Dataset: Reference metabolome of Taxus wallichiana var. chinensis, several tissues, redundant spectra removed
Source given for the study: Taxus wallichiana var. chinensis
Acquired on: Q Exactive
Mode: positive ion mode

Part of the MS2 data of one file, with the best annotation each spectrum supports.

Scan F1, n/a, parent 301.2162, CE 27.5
301.2154 [100] C20H29O2+ precursor
283.2051 [50] C20H27O+ (loss of H2O)
271.2059 [14] C19H27O+ (loss of CH2O)
241.1949 [14] C18H25+ (loss of C2H4O2)
201.1274 [23] C14H17O+
199.1483 [14] C15H19+
185.1323 [12] C14H17+
159.1170 [25] C12H15+
157.1010 [12] C12H13+
145.1010 [14] C11H13+
121.1010 [13] C9H13+
121.0651 [17] C8H9O+
119.0857 [20] C9H11+
107.0860 [15] C8H11+
107.0494 [22] C7H7O+
105.0701 [12] C8H9+
95.0861 [19] C7H11+
81.0706 [16] C6H9+
The ion is C20H29O2+.

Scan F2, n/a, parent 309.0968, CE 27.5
309.0965 [41] C15H17O7+ precursor
263.1394 [3]
165.0544 [8] C9H9O3+
147.0440 [100] C9H7O2+
127.0389 [3]
124.0395 [5]
119.0495 [9] C8H7O+
109.0288 [15] C6H5O2+
99.0446 [15] C5H7O2+
81.0342 [15] C5H5O+
71.0499 [4] C4H7O+
The ion is C15H17O7+.

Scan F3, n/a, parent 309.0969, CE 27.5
309.0967 [45] C15H17O7+ precursor
268.1038 [6]
165.0547 [9] C9H9O3+
147.0440 [100] C9H7O2+
136.0618 [32]
132.9586 [2]
127.0392 [4]
119.0493 [9] C8H7O+
109.0287 [14] C6H5O2+
99.0445 [16] C5H7O2+
81.0342 [16] C5H5O+
71.0499 [4] C4H7O+
The ion is C15H17O7+. Likely class: Cinnamic acids and derivatives.

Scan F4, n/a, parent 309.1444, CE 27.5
309.1441 [55] C15H21N2O5+ precursor
291.1330 [8]
249.1241 [10] C13H17N2O3+ (loss of C2H4O2)
246.1126 [5] C14H16NO3+ (loss of CH5NO2)
236.0910 [4] C12H14NO4+ (loss of C3H7NO)
204.1019 [11] C12H14NO2+
164.0704 [21] C9H10NO2+
156.0659 [8] C7H10NO3+
154.0862 [100] C8H12NO2+
152.0701 [7] C8H10NO2+
140.0708 [19] C7H10NO2+
138.0912 [9] C8H12NO+
138.0551 [19] C7H8NO2+
124.0757 [5] C7H10NO+
110.0603 [23] C6H8NO+
97.0651 [6] C6H9O+
96.0449 [11] C5H6NO+
95.0494 [5] C6H7O+
Ion C15H21N2O5+, likely [M+H]+ of C15H20N2O5; structure open.

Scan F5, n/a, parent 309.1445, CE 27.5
309.1442 [87] C15H21N2O5+ precursor
291.1338 [100] C15H19N2O4+ (loss of H2O)
273.1235 [7] C15H17N2O3+ (loss of 2 H2O)
263.1391 [28] C14H19N2O3+ (loss of CH2O2)
255.1125 [3]
245.1283 [41] C14H17N2O2+ (loss of CH2O2 + H2O)
244.1199 [4]
227.1177 [10] C14H15N2O+ (loss of CH6O4)
217.1334 [13] C13H17N2O+ (loss of C2H4O4)
216.1252 [3]
Ion C15H21N2O5+, likely [M+H]+ of C15H20N2O5; structure open.

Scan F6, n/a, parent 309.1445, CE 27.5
309.1446 [100] C15H21N2O5+ precursor
291.1337 [39] C15H19N2O4+ (loss of H2O)
273.1234 [8] C15H17N2O3+ (loss of 2 H2O)
268.0816 [3]
263.1389 [27] C14H19N2O3+ (loss of CH2O2)
263.0853 [11]
245.1284 [92] C14H17N2O2+ (loss of CH2O2 + H2O)
227.1177 [4] C14H15N2O+ (loss of CH6O4)
217.1333 [18] C13H17N2O+ (loss of C2H4O4)
165.0548 [4] C9H9O3+
147.0440 [71] C9H7O2+
129.0916 [6] C7H13O2+
127.0392 [3]
124.0396 [6] C6H6NO2+
119.0490 [6] C8H7O+
109.0288 [13] C6H5O2+
83.0861 [5] C6H11+
81.0343 [5] C5H5O+
Ion C15H21N2O5+, likely [M+H]+ of C15H20N2O5; structure open.

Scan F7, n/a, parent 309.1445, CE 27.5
309.1446 [100] C15H21N2O5+ precursor
291.1337 [39] C15H19N2O4+ (loss of H2O)
273.1234 [8] C15H17N2O3+ (loss of 2 H2O)
268.0816 [3]
263.1389 [27] C14H19N2O3+ (loss of CH2O2)
263.0853 [11]
245.1284 [92] C14H17N2O2+ (loss of CH2O2 + H2O)
227.1177 [4] C14H15N2O+ (loss of CH6O4)
217.1333 [18] C13H17N2O+ (loss of C2H4O4)
165.0548 [4] C9H9O3+
147.0440 [71] C9H7O2+
129.0916 [6] C7H13O2+
127.0392 [3]
124.0396 [6] C6H6NO2+
119.0490 [6] C8H7O+
109.0288 [13] C6H5O2+
83.0861 [5] C6H11+
81.0343 [5] C5H5O+
Ion C15H21N2O5+, likely [M+H]+ of C15H20N2O5; structure open.

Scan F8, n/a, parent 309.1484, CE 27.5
309.1483 [100] C20H21O3+ precursor
291.1373 [10] C20H19O2+ (loss of H2O)
281.1539 [11] C19H21O2+ (loss of CO)
265.1220 [7] C18H17O2+ (loss of C2H4O)
263.1427 [16] C19H19O+ (loss of CH2O2)
249.1267 [5] C18H17O+ (loss of C2H4O2)
248.1201 [6] C18H16O+•
245.1323 [6] C19H17+ (loss of CH2O2 + H2O)
237.1279 [7] C17H17O+ (loss of C3H4O2)
235.1480 [6] C18H19+ (loss of C2H2O3)
230.1084 [5] C18H14+•
223.1120 [7] C16H15O+ (loss of C4H6O2)
221.1320 [5] C17H17+ (loss of C3H4O3)
211.1116 [5] C15H15O+ (loss of C5H6O2)
209.0961 [6] C15H13O+
207.1169 [5] C16H15+
193.1012 [6] C15H13+
159.0812 [4] C11H11O+
The ion is C20H21O3+.

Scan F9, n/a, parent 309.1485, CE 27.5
309.1485 [100] C20H21O3+ precursor
291.1377 [11] C20H19O2+ (loss of H2O)
281.1530 [9] C19H21O2+ (loss of CO)
279.1378 [4] C19H19O2+ (loss of CH2O)
267.1380 [5] C18H19O2+ (loss of C2H2O)
265.1226 [6] C18H17O2+ (loss of C2H4O)
263.1433 [14] C19H19O+ (loss of CH2O2)
251.1062 [4] C17H15O2+ (loss of C3H6O)
249.1273 [5] C18H17O+ (loss of C2H4O2)
248.1193 [9] C18H16O+•
237.1274 [8] C17H17O+ (loss of C3H4O2)
235.1472 [6]
233.0965 [4] C17H13O+ (loss of C3H8O2)
223.1109 [6]
221.1327 [4] C17H17+ (loss of C3H4O3)
220.1245 [5] C17H16+•
211.1117 [7] C15H15O+ (loss of C5H6O2)
193.1012 [4] C15H13+
The ion is C20H21O3+.

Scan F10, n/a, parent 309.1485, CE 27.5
309.1483 [100] C20H21O3+ precursor
291.1377 [11] C20H19O2+ (loss of H2O)
281.1533 [9] C19H21O2+ (loss of CO)
276.1140 [5] C19H16O2+•
267.1385 [6] C18H19O2+ (loss of C2H2O)
265.1224 [6] C18H17O2+ (loss of C2H4O)
263.1431 [16] C19H19O+ (loss of CH2O2)
249.1275 [7] C18H17O+ (loss of C2H4O2)
248.1199 [8] C18H16O+•
245.1322 [4] C19H17+ (loss of CH2O2 + H2O)
237.1275 [7] C17H17O+ (loss of C3H4O2)
235.1473 [7]
233.0964 [5] C17H13O+ (loss of C3H8O2)
223.1112 [6] C16H15O+ (loss of C4H6O2)
220.1250 [5] C17H16+•
211.1119 [5] C15H15O+ (loss of C5H6O2)
209.0966 [5] C15H13O+
207.1166 [4] C16H15+
The ion is C20H21O3+.

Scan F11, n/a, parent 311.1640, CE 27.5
311.1636 [100] C20H23O3+ precursor
293.1530 [15] C20H21O2+ (loss of H2O)
283.1688 [10] C19H23O2+ (loss of CO)
265.1592 [14] C19H21O+ (loss of CH2O2)
237.1270 [7] C17H17O+ (loss of C3H6O2)
223.1478 [8] C17H19+ (loss of C3H4O3)
223.1118 [10] C16H15O+ (loss of C4H8O2)
209.0958 [7] C15H13O+
197.0957 [7] C14H13O+
195.1167 [14] C15H15+
185.0957 [6] C13H13O+
181.1007 [8] C14H13+
157.1011 [6] C12H13+
145.1009 [6] C11H13+
123.0804 [6] C8H11O+
119.0857 [7] C9H11+
105.0706 [9] C8H9+
93.0702 [6] C7H9+
The ion is C20H23O3+. Likely class: Prenol lipids.

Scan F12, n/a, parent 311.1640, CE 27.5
311.1639 [100] C20H23O3+ precursor
293.1536 [14] C20H21O2+ (loss of H2O)
283.1690 [9] C19H23O2+ (loss of CO)
267.1374 [6] C18H19O2+ (loss of C2H4O)
265.1577 [10]
251.1429 [6] C18H19O+ (loss of C2H4O2)
227.1067 [8] C15H15O2+ (loss of C5H8O)
223.1478 [5] C17H19+ (loss of C3H4O3)
209.0961 [6] C15H13O+
199.1119 [8] C14H15O+
195.1169 [10] C15H15+
181.1010 [6] C14H13+
161.0960 [5] C11H13O+
133.1011 [6] C10H13+
121.0648 [5] C8H9O+
119.0854 [6] C9H11+
105.0699 [7] C8H9+
93.0703 [6] C7H9+
The ion is C20H23O3+.

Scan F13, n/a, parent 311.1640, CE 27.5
311.1637 [100] C20H23O3+ precursor
293.1535 [7] C20H21O2+ (loss of H2O)
283.1695 [7] C19H23O2+ (loss of CO)
269.1533 [6] C18H21O2+ (loss of C2H2O)
269.1171 [10] C17H17O3+ (loss of C3H6)
268.1089 [6] C17H16O3+•
265.1582 [7] C19H21O+ (loss of CH2O2)
251.1425 [5] C18H19O+ (loss of C2H4O2)
251.1061 [10] C17H15O2+ (loss of C3H8O)
241.1221 [8] C16H17O2+ (loss of C4H6O)
227.1068 [2] C15H15O2+ (loss of C5H8O)
227.0694 [3]
223.1115 [18] C16H15O+ (loss of C4H8O2)
209.0956 [6] C15H13O+
205.0862 [30] C12H13O3+
199.0753 [2] C13H11O2+
195.1169 [7] C15H15+
105.0699 [5] C8H9+
The ion is C20H23O3+.

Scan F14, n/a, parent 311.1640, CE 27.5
311.1638 [100] C20H23O3+ precursor
293.1534 [12] C20H21O2+ (loss of H2O)
283.1697 [9] C19H23O2+ (loss of CO)
269.1535 [5] C18H21O2+ (loss of C2H2O)
265.1588 [12] C19H21O+ (loss of CH2O2)
237.1637 [4] C18H21+ (loss of C2H2O3)
227.1062 [5] C15H15O2+ (loss of C5H8O)
223.1482 [6] C17H19+ (loss of C3H4O3)
223.1113 [6] C16H15O+ (loss of C4H8O2)
209.1322 [5] C16H17+
209.0963 [6] C15H13O+
199.1116 [5] C14H15O+
197.1321 [4] C15H17+
195.1171 [7] C15H15+
193.1011 [4] C15H13+
181.1009 [6] C14H13+
169.1011 [4] C13H13+
105.0702 [5] C8H9+
The ion is C20H23O3+.

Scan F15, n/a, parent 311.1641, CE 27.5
311.1643 [100] C20H23O3+ precursor
293.1536 [18] C20H21O2+ (loss of H2O)
283.1694 [8] C19H23O2+ (loss of CO)
281.1540 [6] C19H21O2+ (loss of CH2O)
269.1538 [6] C18H21O2+ (loss of C2H2O)
265.1622 [11]
251.1431 [8] C18H19O+ (loss of C2H4O2)
237.1276 [6] C17H17O+ (loss of C3H6O2)
223.1481 [5] C17H19+ (loss of C3H4O3)
223.1113 [9] C16H15O+ (loss of C4H8O2)
211.1108 [7]
209.0958 [7] C15H13O+
199.1115 [5] C14H15O+
195.1173 [6] C15H15+
185.0964 [5] C13H13O+
181.1011 [5] C14H13+
173.0962 [5] C12H13O+
161.0959 [5] C11H13O+
The ion is C20H23O3+.

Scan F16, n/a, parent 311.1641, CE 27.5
311.1640 [100] C20H23O3+ precursor
293.1535 [8] C20H21O2+ (loss of H2O)
283.1688 [7] C19H23O2+ (loss of CO)
265.1589 [11] C19H21O+ (loss of CH2O2)
251.1431 [7] C18H19O+ (loss of C2H4O2)
223.1479 [5] C17H19+ (loss of C3H4O3)
223.1114 [8] C16H15O+ (loss of C4H8O2)
209.0957 [6] C15H13O+
195.1175 [9] C15H15+
185.0961 [5] C13H13O+
181.1016 [6] C14H13+
173.0961 [5] C12H13O+
161.0960 [9] C11H13O+
143.0853 [5] C11H11+
133.0650 [8] C9H9O+
131.0856 [5] C10H11+
121.0649 [5] C8H9O+
105.0704 [7] C8H9+
The ion is C20H23O3+.

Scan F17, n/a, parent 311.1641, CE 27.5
311.1638 [100] C20H23O3+ precursor
293.1538 [9] C20H21O2+ (loss of H2O)
269.1169 [86] C17H17O3+ (loss of C3H6)
269.0877 [4]
268.1094 [27] C17H16O3+•
255.1018 [13] C16H15O3+ (loss of C4H8)
254.0937 [7]
251.1064 [27] C17H15O2+ (loss of C3H8O)
241.1217 [6] C16H17O2+ (loss of C4H6O)
236.0839 [4]
223.1121 [19] C16H15O+ (loss of C4H8O2)
209.0959 [8] C15H13O+
208.0882 [7]
195.1167 [8] C15H15+
159.0804 [23] C11H11O+
147.0442 [31] C9H7O2+
135.0803 [3]
123.0441 [4] C7H7O2+
The ion is C20H23O3+.

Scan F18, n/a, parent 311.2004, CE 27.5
311.2007 [100] C21H27O2+ precursor
293.1903 [14] C21H25O+ (loss of H2O)
279.1018 [16]
269.1178 [6]
253.1585 [16] C18H21O+ (loss of C3H6O)
251.1064 [14]
247.0754 [6]
219.0805 [11]
209.1324 [6] C16H17+
195.1171 [6] C15H15+
187.1118 [8] C13H15O+
173.0961 [12] C12H13O+
159.1166 [6] C12H15+
159.0805 [7] C11H11O+
157.1012 [6] C12H13+
137.0597 [19] C8H9O2+
131.0854 [6] C10H11+
93.0703 [6] C7H9+
The ion is C21H27O2+.

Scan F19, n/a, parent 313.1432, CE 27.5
313.1435 [13] C19H21O4+ precursor
253.1220 [47] C17H17O2+ (loss of C2H4O2)
227.1063 [62] C15H15O2+ (loss of C4H6O2)
225.1271 [47] C16H17O+ (loss of C3H4O3)
223.1115 [20] C16H15O+ (loss of C3H6O3)
212.0838 [13] C14H12O2+•
211.1116 [100] C15H15O+
210.1038 [16] C15H14O+•
199.1116 [83] C14H15O+
198.1038 [12] C14H14O+•
197.0960 [24] C14H13O+
196.0883 [15] C14H12O+•
181.1010 [29] C14H13+
171.0805 [19] C12H11O+
169.1009 [12] C13H13+
166.0776 [12] C13H10+•
155.0855 [13] C12H11+
143.0857 [21] C11H11+
The ion is C19H21O4+.

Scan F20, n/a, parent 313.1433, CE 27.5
313.1429 [51] C19H21O4+ precursor
271.1323 [18] C17H19O3+ (loss of C2H2O)
253.1222 [66] C17H17O2+ (loss of C2H4O2)
235.1115 [20] C17H15O+ (loss of C2H6O3)
227.1069 [48] C15H15O2+ (loss of C4H6O2)
225.1274 [61] C16H17O+ (loss of C3H4O3)
211.1116 [100] C15H15O+
210.1035 [21] C15H14O+•
209.0962 [21] C15H13O+
207.1174 [24] C16H15+
199.1117 [65] C14H15O+
197.0964 [30] C14H13O+
196.0885 [17] C14H12O+•
192.0930 [18] C15H12+•
181.1010 [37] C14H13+
169.1010 [24] C13H13+
155.0853 [20] C12H11+
143.0860 [20] C11H11+
The ion is C19H21O4+.

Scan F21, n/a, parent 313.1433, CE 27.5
313.1437 [100] C19H21O4+ precursor
253.1220 [84] C17H17O2+ (loss of C2H4O2)
235.1116 [27] C17H15O+ (loss of C2H6O3)
225.1274 [38] C16H17O+ (loss of C3H4O3)
211.1118 [26] C15H15O+
210.1040 [28] C15H14O+•
209.0961 [41] C15H13O+
207.1168 [37] C16H15+
197.1322 [21] C15H17+
197.0962 [24] C14H13O+
195.0802 [26] C14H11O+
192.0933 [24] C15H12+•
183.1165 [20] C14H15+
182.1088 [35] C14H14+•
181.1011 [32] C14H13+
169.1010 [23] C13H13+
155.0856 [26] C12H11+
151.0754 [16] C9H11O2+
The ion is C19H21O4+.

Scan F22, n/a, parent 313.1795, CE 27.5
313.1788 [100] C20H25O3+ precursor
295.1688 [12] C20H23O2+ (loss of H2O)
285.1838 [16]
267.1736 [11]
225.1270 [8] C16H17O+ (loss of C4H8O2)
217.1217 [11] C14H17O2+ (loss of C6H8O)
215.1060 [8] C14H15O2+ (loss of C6H10O)
201.1265 [8]
171.1166 [10] C13H15+
157.1007 [9] C12H13+
149.0954 [8] C10H13O+
135.0800 [8] C9H11O+
133.1007 [9] C10H13+
121.0644 [8] C8H9O+
105.0699 [11] C8H9+
97.0290 [26] C5H5O2+
83.0495 [8] C5H7O+
69.0704 [8] C5H9+
The ion is C20H25O3+.

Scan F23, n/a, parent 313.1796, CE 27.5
313.1798 [100] C20H25O3+ precursor
295.1702 [6] C20H23O2+ (loss of H2O)
267.1738 [6] C19H23O+ (loss of CH2O2)
211.1118 [6] C15H15O+
199.1116 [5] C14H15O+
175.1116 [5] C12H15O+
161.0961 [6] C11H13O+
149.0962 [10] C10H13O+
147.0804 [8] C10H11O+
145.1011 [6] C11H13+
143.0856 [6] C11H11+
137.0964 [5] C9H13O+
135.0806 [6] C9H11O+
131.0858 [5] C10H11+
121.1013 [6] C9H13+
107.0860 [6] C8H11+
105.0705 [7] C8H9+
95.0861 [7] C7H11+
The ion is C20H25O3+.

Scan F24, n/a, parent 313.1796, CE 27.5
313.1794 [100] C20H25O3+ precursor
295.1688 [12] C20H23O2+ (loss of H2O)
215.1434 [9] C15H19O+ (loss of C5H6O2)
183.1167 [15] C14H15+
173.1322 [9] C13H17+
161.0592 [12] C10H9O2+
159.0798 [8] C11H11O+
145.1013 [12] C11H13+
143.0853 [8] C11H11+
135.0804 [10] C9H11O+
133.1012 [15] C10H13+
131.0853 [10] C10H11+
121.1013 [11] C9H13+
119.0861 [13] C9H11+
109.1012 [11] C8H13+
107.0857 [16] C8H11+
105.0701 [15] C8H9+
93.0703 [10] C7H9+
The ion is C20H25O3+.

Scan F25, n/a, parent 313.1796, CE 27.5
313.1797 [100] C20H25O3+ precursor
295.1680 [13]
272.0638 [8]
267.1740 [10] C19H23O+ (loss of CH2O2)
253.1226 [16] C17H17O2+ (loss of C3H8O)
235.1116 [8] C17H15O+ (loss of C3H10O2)
225.1280 [10] C16H17O+ (loss of C4H8O2)
211.1116 [7] C15H15O+
207.1172 [10] C16H15+
197.1328 [9] C15H17+
183.1168 [10] C14H15+
145.1013 [10] C11H13+
143.0856 [7] C11H11+
131.0858 [9] C10H11+
119.0857 [9] C9H11+
105.0701 [10] C8H9+
95.0860 [9] C7H11+
93.0704 [8] C7H9+
The ion is C20H25O3+.

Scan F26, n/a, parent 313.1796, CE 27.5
313.1787 [100] C20H25O3+ precursor
295.1696 [23] C20H23O2+ (loss of H2O)
285.1846 [18] C19H25O2+ (loss of CO)
271.1679 [30]
271.1353 [23]
253.1217 [30] C17H17O2+ (loss of C3H8O)
235.1113 [12] C17H15O+ (loss of C3H10O2)
229.1225 [19] C15H17O2+ (loss of C5H8O)
225.1268 [16] C16H17O+ (loss of C4H8O2)
215.1067 [38] C14H15O2+ (loss of C6H10O)
211.1113 [12] C15H15O+
209.0961 [12] C15H13O+
203.1066 [14] C13H15O2+
195.0805 [15] C14H11O+
191.1062 [14] C12H15O2+
165.0912 [13] C10H13O2+
83.0498 [12] C5H7O+
69.0707 [17] C5H9+
The ion is C20H25O3+.

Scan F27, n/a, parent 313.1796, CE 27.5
313.1794 [100] C20H25O3+ precursor
295.1693 [17] C20H23O2+ (loss of H2O)
171.1168 [13] C13H15+
161.0961 [12] C11H13O+
161.0596 [17] C10H9O2+
149.0962 [12] C10H13O+
147.0804 [14] C10H11O+
145.1012 [12] C11H13+
135.0808 [20] C9H11O+
133.1012 [15] C10H13+
133.0646 [13] C9H9O+
131.0859 [9] C10H11+
121.1013 [16] C9H13+
119.0859 [12] C9H11+
109.1015 [12] C8H13+
107.0858 [18] C8H11+
105.0702 [26] C8H9+
97.0291 [19] C5H5O2+
The ion is C20H25O3+.

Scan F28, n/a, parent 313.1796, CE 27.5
313.1787 [100] C20H25O3+ precursor
295.1693 [10] C20H23O2+ (loss of H2O)
285.1844 [13] C19H25O2+ (loss of CO)
267.1750 [9] C19H23O+ (loss of CH2O2)
217.1222 [9] C14H17O2+ (loss of C6H8O)
199.1114 [9] C14H15O+
171.1168 [10] C13H15+
163.0750 [11] C10H11O2+
145.1013 [12] C11H13+
133.1016 [11] C10H13+
119.0858 [10] C9H11+
109.0652 [9] C7H9O+
107.0858 [15] C8H11+
105.0702 [13] C8H9+
93.0703 [10] C7H9+
83.0496 [9] C5H7O+
81.0705 [9] C6H9+
69.0704 [9] C5H9+
The ion is C20H25O3+.

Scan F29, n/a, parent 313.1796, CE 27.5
313.1789 [100] C20H25O3+ precursor
295.2256 [7]
295.1697 [13] C20H23O2+ (loss of H2O)
271.1689 [9] C18H23O2+ (loss of C2H2O)
267.1740 [10] C19H23O+ (loss of CH2O2)
253.1582 [8] C18H21O+ (loss of C2H4O2)
253.1209 [7]
173.0956 [7] C12H13O+
137.0957 [8] C9H13O+
133.1010 [7] C10H13+
131.0854 [10] C10H11+
119.0854 [9] C9H11+
107.0856 [9] C8H11+
105.0698 [8] C8H9+
95.0858 [9] C7H11+
93.0700 [7] C7H9+
81.0704 [8] C6H9+
67.0549 [7] C5H7+
The ion is C20H25O3+.
